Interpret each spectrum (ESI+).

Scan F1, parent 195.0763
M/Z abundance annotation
65.039 23
89.060 144
92.049 101 C6H6N+
120.044 1000 C7H6NO+ loss of C2H5NO2
133.086 28
135.044 61 C8H7O2+ loss of CH4N2O
Interpretation: Likely formula C9H10N2O3 ([M+H]+, ion C9H11N2O3+). Retention 2.7 min.
Possible structures for C9H10N2O3 [M+H]+ (probability): 4-Aminohippuric acid, Nc1ccc(C(=O)NCC(=O)O)cc1 (30%); 2-Aminohippuric acid, Nc1ccccc1C(=O)NCC(=O)O (5%); other (65%)

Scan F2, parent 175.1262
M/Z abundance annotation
70.065 38
75.026 1000 C3H7S+
175.126 214 C8H19N2S+ (precursor)
Interpretation: Likely formula C8H18N2S ([M+H]+, ion C8H19N2S+). Retention 3.3 min.

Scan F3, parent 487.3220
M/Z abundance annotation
70.065 441 C4H8N+
72.081 231 C4H10N+
84.044 104 C4H6NO+
84.081 481 C5H10N+
86.096 1000 C5H12N+
110.071 143 C5H8N3+
129.102 320 C6H13N2O+
130.086 154 C6H12NO2+
147.112 139 C6H15N2O2+
155.118 116 C8H15N2O+
200.139 318 C9H18N3O2+
228.133 126 C10H18N3O3+
260.198 98
487.323 559 C22H43N6O6+ (precursor)
Interpretation: Likely formula C22H42N6O6 ([M+H]+, ion C22H43N6O6+). Likely class: Polypeptides. Retention 3.4 min.

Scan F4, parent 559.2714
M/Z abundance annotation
70.065 1000 C4H8N+
72.081 227 C4H10N+
84.044 143 C4H6NO+
84.081 362 C5H10N+
86.096 645 C5H12N+
87.055 113 C3H7N2O+
88.039 112 C3H6NO2+
110.071 105 C5H8N3+
122.071 84 C6H8N3+
129.102 208 C6H13N2O+
143.045 89 C5H7N2O3+
217.118 615 C9H17N2O4+
230.076 150 C8H12N3O5+
343.160 146
Interpretation: Likely formula C23H38N6O10 ([M+H]+, ion C23H39N6O10+). Likely class: Polypeptides. Retention 3.5 min.

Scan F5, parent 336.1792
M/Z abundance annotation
72.081 65
86.096 40
105.070 80 C8H9+
107.049 124 C7H7O+
120.081 107
131.049 97 C9H7O+
133.065 741 C9H9O+
145.064 205 C10H9O+
147.080 51 C10H11O+
171.080 132 C12H11O+
236.081 64
237.090 66 C16H13O2+ loss of C2H13NO3
265.122 1000 C18H17O2+ loss of H9NO3
283.133 89 C18H19O3+ loss of 2 H2O + NH3
Interpretation: Likely formula C18H22O5 ([M+NH4]+, ion C18H26NO5+). Retention 4.0 min.

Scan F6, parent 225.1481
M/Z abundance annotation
57.034 487 C3H5O+
79.054 320 C6H7+
81.070 550 C6H9+
93.070 718 C7H9+
94.073 299
107.085 1000 C8H11+
123.117 561 C9H15+
133.101 240 C10H13+ loss of C3H8O3
135.080 263 C9H11O+ loss of C4H10O2
151.111 311 C10H15O+ loss of C3H6O2
161.132 430 C12H17+ loss of CH2O2 + H2O
165.054 208
179.142 227 C12H19O+ loss of CH2O2
207.138 254 C13H19O2+ loss of H2O
Interpretation: Composition C13H21O3+; not identified further. Retention 4.9 min.

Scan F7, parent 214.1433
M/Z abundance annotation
57.034 35
69.070 37
70.065 662 C4H8N+
71.085 143 C5H11+
81.070 236 C6H9+
85.065 25
91.068 46
95.085 28 C7H11+
99.080 79 C6H11O+
116.070 1000 C5H10NO2+ loss of C6H10O
121.101 23
123.117 30 C9H15+ loss of C2H5NO3
168.138 43 C10H18NO+ loss of CH2O2
214.144 112 C11H20NO3+ (precursor)
Interpretation: Level 3: related to the [M+H]+ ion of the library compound, CCCCCCCCCCCC(=O)N1CCCC1C(=O)O, with -C6H12 (-84.0939 Da). Ion C11H20NO3+, neutral C11H19NO3. Suggests C6H12 fewer (shorter chain). The formula is firmer than the structure. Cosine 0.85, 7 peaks. Retention 5.0 min.

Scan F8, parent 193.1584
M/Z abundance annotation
57.034 219 C3H5O+
79.054 53 C6H7+
81.070 45 C6H9+
93.070 148 C7H9+
95.085 49 C7H11+ loss of C6H10O
105.070 178 C8H9+ loss of C5H12O
107.085 102 C8H11+ loss of C5H10O
119.086 135 C9H11+ loss of C4H10O
121.101 1000 C9H13+ loss of C4H8O
123.080 48 C8H11O+ loss of C5H10
133.101 140 C10H13+ loss of C3H8O
147.117 49 C11H15+ loss of C2H6O
175.148 183 C13H19+ loss of H2O
193.158 116 C13H21O+ (precursor)
Interpretation: Composition C13H21O+; not identified further. Retention 5.1 min.

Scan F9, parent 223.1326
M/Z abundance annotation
57.034 473 C3H5O+
79.054 226 C6H7+
81.070 307 C6H9+
83.013 234 C4H3O2+
93.070 449 C7H9+
95.085 309 C7H11+
107.085 414 C8H11+
111.080 471 C7H11O+
121.101 308 C9H13+
123.080 243 C8H11O+
149.096 1000 C10H13O+ loss of C3H6O2
167.106 357 C10H15O2+ loss of C3H4O
205.122 858 C13H17O2+ loss of H2O
223.133 491 C13H19O3+ (precursor)
Interpretation: Composition C13H19O3+; not identified further. Retention 5.2 min.

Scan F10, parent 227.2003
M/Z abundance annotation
55.054 260 C4H7+
67.054 262 C5H7+
69.070 380 C5H9+
71.049 405 C4H7O+
81.070 1000 C6H9+
85.065 250 C5H9O+
93.070 324 C7H9+
95.085 479 C7H11+
100.112 259
109.101 355 C8H13+
123.117 755 C9H15+
135.117 539
191.179 264 C14H23+ loss of 2 H2O
227.200 500 C14H27O2+ (precursor)
Interpretation: Likely formula C14H26O2 ([M+H]+, ion C14H27O2+). Retention 5.2 min.

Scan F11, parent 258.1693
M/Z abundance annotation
57.034 302 C3H5O+
69.070 512 C5H9+
76.039 725 C2H6NO2+
81.070 872 C6H9+
95.085 380 C7H11+
105.070 294 C8H9+
107.085 311 C8H11+
121.101 362 C9H13+
123.117 1000 C9H15+
147.117 398 C11H15+
205.122 262 C13H17O2+ loss of 2 H2O + NH3
223.133 469 C13H19O3+ loss of H2O + NH3
240.159 356 C13H22NO3+ loss of H2O
258.169 289 C13H24NO4+ (precursor)
Interpretation: Composition C13H24NO4+; not identified further. Likely class: Carboxylic acids and derivatives. Retention 5.3 min.

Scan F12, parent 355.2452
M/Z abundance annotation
67.054 123 C5H7+
69.070 120 C5H9+
81.070 216 C6H9+
93.070 188 C7H9+
95.085 214 C7H11+
105.070 134 C8H9+
107.085 118 C8H11+
109.101 135 C8H13+
119.085 157 C9H11+
133.101 112 C10H13+
145.101 131 C11H13+
159.117 124 C12H15+
338.304 149
355.247 1000 C20H35O5+ (precursor)
Interpretation: Level 3: C20H34O5 | [M+H]+ | CC1CCC2(CO)C(C(=O)O)=CCCC2C1(C)CCC(CO)CCO or isomer. Compound class: Prenol lipids. Retention 5.6 min.

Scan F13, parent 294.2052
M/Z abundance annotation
67.054 297 C5H7+
69.070 310 C5H9+
76.039 352 C2H6NO2+
81.070 634 C6H9+
93.070 359 C7H9+
95.085 691 C7H11+
107.085 460 C8H11+
109.101 520 C8H13+
121.101 1000 C9H13+
159.117 246 C12H15+
177.163 512 C13H21+
201.163 297 C15H21+ loss of C2H7NO3
219.174 559 C15H23O+ loss of C2H5NO2
294.206 446 C17H28NO3+ (precursor)
Interpretation: Composition C17H28NO3+; not identified further. Retention 5.6 min.

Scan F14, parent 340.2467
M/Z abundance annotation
55.054 50 C4H7+
67.054 84 C5H7+
69.070 67 C5H9+
81.070 97 C6H9+
93.070 48 C7H9+
95.085 103 C7H11+
107.086 47 C8H11+
109.101 40 C8H13+
110.096 65 C7H12N+
138.091 43 C8H12NO+
276.232 83 C18H30NO+ loss of CH2O2 + H2O
304.229 49
322.237 1000 C19H32NO3+ loss of H2O
340.248 295 C19H34NO4+ (precursor)
Interpretation: Likely formula C19H33NO4 ([M+H]+, ion C19H34NO4+). Retention 5.7 min.

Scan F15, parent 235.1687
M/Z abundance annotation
67.054 25
81.070 29
91.054 38
93.070 30
95.085 33
105.070 42 C8H9+
107.085 28
109.101 20
119.085 74 C9H11+
121.101 100 C9H13+
133.101 70 C10H13+
147.116 60 C11H15+ loss of C4H8O2
217.158 1000 C15H21O+ loss of H2O
235.169 371 C15H23O2+ (precursor)
Interpretation: Composition C15H23O2+; not identified further. May be an in-source fragment. Retention 5.8 min.

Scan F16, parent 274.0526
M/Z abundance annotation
57.070 37
58.995 76 C2H3S+
70.065 52
88.076 76
102.091 20
106.086 36
115.054 62 C9H7+
121.028 34
159.026 341 C10H7S+
170.059 96 C11H8NO+
186.037 227 C11H8NS+ loss of C3H4O3
214.032 240 C12H8NOS+ loss of C2H4O2
260.037 1000 C13H10NO3S+ loss of CH2
274.052 236 C14H12NO3S+ (precursor)
Interpretation: Likely formula C14H11NO3S ([M+H]+, ion C14H12NO3S+). Retention 5.9 min.

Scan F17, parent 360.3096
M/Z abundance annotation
55.054 97 C4H7+
67.054 149 C5H7+
69.070 61 C5H9+
71.049 73 C4H7O+
79.054 86 C6H7+
80.049 1000
81.070 170 C6H9+
83.085 130 C6H11+
95.085 189 C7H11+
107.085 84 C8H11+
109.101 139 C8H13+
189.111 69 C9H17O4+
294.325 74
301.736 76
Interpretation: Precursor ion composition C20H42NO4+; no structure assigned. Retention 6.3 min.

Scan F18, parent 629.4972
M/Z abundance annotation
55.054 213 C4H7+
67.054 700 C5H7+
69.070 315 C5H9+
79.054 316 C6H7+
81.070 1000 C6H9+
93.070 321 C7H9+
95.085 876 C7H11+
107.085 228 C8H11+
109.101 420 C8H13+
121.101 257 C9H13+
123.117 180 C9H15+
261.221 264 C18H29O+
279.231 803 C18H31O2+
297.241 279 C18H33O3+
Interpretation: Composition C36H69O8+; not identified further. Likely class: Fatty Acyls. Retention 7.6 min.

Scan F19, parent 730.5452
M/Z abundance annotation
67.054 587 C5H7+
69.070 260 C5H9+
79.054 168 C6H7+
81.070 816 C6H9+
93.070 252 C7H9+
95.085 631 C7H11+
109.101 414 C8H13+
121.101 208 C9H13+
135.117 178 C10H15+
261.221 225 C18H29O+
279.232 244 C18H31O2+
347.220 186 C21H31O4+
365.231 338 C21H33O5+
397.257 1000 C22H37O6+
Interpretation: Likely formula C40H72O10 ([M+NH4]+, ion C40H76NO10+). Retention 8.4 min.

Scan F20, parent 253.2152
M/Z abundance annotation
55.054 507 C4H7+
67.054 729 C5H7+
69.070 535 C5H9+
79.054 293 C6H7+
81.070 984 C6H9+
83.085 546 C6H11+
93.070 343 C7H9+
95.085 772 C7H11+
97.101 335 C7H13+
109.101 340 C8H13+
121.101 596 C9H13+
135.116 495 C10H15+
235.205 248 C16H27O+ loss of H2O
253.216 1000 C16H29O2+ (precursor)
Interpretation: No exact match. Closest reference: FA 18:1;O2 ([M+H-H2O]+ 297.2424), shifted by -44.0262 (-C2H4O). Ion formula C16H29O2+. The link is tentative. Retention 8.5 min.

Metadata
Species: Mus musculus
Mass spectrometer: Q Exactive
Genotype: wild type
Extract: 70% methanol
Material: feces
Dataset: BAAT knockout mouse metabolome
